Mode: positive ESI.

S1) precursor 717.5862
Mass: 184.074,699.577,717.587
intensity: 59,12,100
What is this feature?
[M+H]+ of SM 35:1;O2, C40H81N2O6P. Confidence 0.98. Retention time: 345 s.
Fragment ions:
- m/z 184.074 C5H15NO4P+
- m/z 699.577 C40H80N2O5P+ loss of H2O
- m/z 717.587 C40H82N2O6P+ precursor

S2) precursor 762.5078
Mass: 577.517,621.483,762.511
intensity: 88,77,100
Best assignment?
[M+H]+ of PE 38:7, C43H72NO8P (rule-based lipid annotation). Retention time: 358 s.
Fragment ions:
- m/z 577.517 C37H69O4+ loss of C6H4NO4P
- m/z 762.511 C43H73NO8P+ precursor

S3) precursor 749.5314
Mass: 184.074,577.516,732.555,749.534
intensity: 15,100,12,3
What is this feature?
Ion C40H78O10P+, likely [M+H]+ of C40H77O10P; structure open. Confidence 0.95. Retention time: 361 s.
Fragment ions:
- m/z 184.074 C9H12O4+•
- m/z 577.516 C37H69O4+ loss of C3H9O6P
- m/z 749.534 C40H78O10P+ precursor

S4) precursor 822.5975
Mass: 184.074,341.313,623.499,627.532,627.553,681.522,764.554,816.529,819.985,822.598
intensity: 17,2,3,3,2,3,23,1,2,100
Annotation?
The ion is best explained as C47H85NO8P+. Retention time: 366 s.
Fragment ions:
- m/z 184.074 C5H15NO4P+
- m/z 627.532 C41H71O4+ loss of C6H14NO4P
- m/z 681.522 C40H74O6P+ loss of C7H11NO2
- m/z 764.554 C44H79NO7P+ loss of C3H6O
- m/z 822.598 C47H85NO8P+ precursor

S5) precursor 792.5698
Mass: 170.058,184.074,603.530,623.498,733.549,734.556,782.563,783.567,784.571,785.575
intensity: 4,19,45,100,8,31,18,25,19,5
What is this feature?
phosphatidylglycerol (or its isomer BMP); PG 36:2; C42H79O10P; [M+NH4]+. Retention time: 372 s.
Fragment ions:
- m/z 170.058 C4H13NO4P+
- m/z 623.498 C34H72O7P+ loss of C8H11NO3

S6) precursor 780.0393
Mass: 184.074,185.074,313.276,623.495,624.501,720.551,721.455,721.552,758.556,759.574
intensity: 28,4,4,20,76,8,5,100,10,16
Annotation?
No confident match or formula. Retention time: 376 s.

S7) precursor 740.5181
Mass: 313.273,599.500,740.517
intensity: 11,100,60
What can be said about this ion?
Composition C41H75NO8P+; not identified further. Confidence 1.00. Retention time: 386 s.
Fragment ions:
- m/z 313.273 C19H37O3+
- m/z 599.500 C39H67O4+ loss of C2H8NO4P
- m/z 740.517 C41H75NO8P+ precursor

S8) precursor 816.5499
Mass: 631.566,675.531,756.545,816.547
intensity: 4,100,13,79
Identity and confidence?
Lipid: PE 42:8 (C47H78NO8P, [M+H]+). Retention time: 395 s.
Fragment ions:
- m/z 631.566 C41H75O4+ loss of C6H4NO4P
- m/z 816.547 C47H79NO8P+ precursor

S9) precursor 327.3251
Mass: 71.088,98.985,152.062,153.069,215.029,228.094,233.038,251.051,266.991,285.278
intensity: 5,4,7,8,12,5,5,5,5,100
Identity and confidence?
Ion C21H43O2+, likely [M+H]+ of C21H42O2; structure open. Confidence 0.96. Retention time: 396 s.
Chance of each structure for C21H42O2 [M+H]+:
- 0.16 propan-2-yl octadecanoate, CCCCCCCCCCCCCCCCCC(=O)OC(C)C
- 0.16 propyl octadecanoate, CCCCCCCCCCCCCCCCCC(=O)OCCC
- 0.04 Heneicosanoic acid, CCCCCCCCCCCCCCCCCCCCC(=O)O
- 0.64 none of these
Fragment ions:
- m/z 285.278 C18H37O2+ loss of C3H6

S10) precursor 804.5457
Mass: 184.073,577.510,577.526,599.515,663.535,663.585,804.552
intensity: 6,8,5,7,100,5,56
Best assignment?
phosphatidylethanolamine; PE 41:7; C46H78NO8P; [M+H]+. Only the total of carbons and double bonds is known. Retention time: 402 s.
Fragment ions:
- m/z 663.535 C44H71O4+ loss of C2H8NO4P
- m/z 804.552 C46H79NO8P+ precursor

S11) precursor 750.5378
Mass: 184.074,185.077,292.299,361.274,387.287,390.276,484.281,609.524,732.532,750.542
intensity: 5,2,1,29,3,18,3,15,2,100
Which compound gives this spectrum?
Composition C43H77NO7P+; not identified further. Likely class: Glycerophospholipids. Confidence 0.99. Retention time: 411 s.
Fragment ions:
- m/z 184.074 C5H15NO4P+
- m/z 292.299 C20H38N+
- m/z 361.274 C23H37O3+
- m/z 387.287 C25H39O3+
- m/z 390.276 C20H41NO4P+
- m/z 484.281 C25H43NO6P+
- m/z 609.524 C41H69O3+ loss of C2H8NO4P
- m/z 732.532 C43H75NO6P+ loss of H2O
- m/z 750.542 C43H77NO7P+ precursor

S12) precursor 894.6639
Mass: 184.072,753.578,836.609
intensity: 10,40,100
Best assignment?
Unassigned. Retention time: 418 s.

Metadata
Species: Mus musculus
Health: control
Method: positive ion mode
Genotype: db/m control
Material: Retina
Data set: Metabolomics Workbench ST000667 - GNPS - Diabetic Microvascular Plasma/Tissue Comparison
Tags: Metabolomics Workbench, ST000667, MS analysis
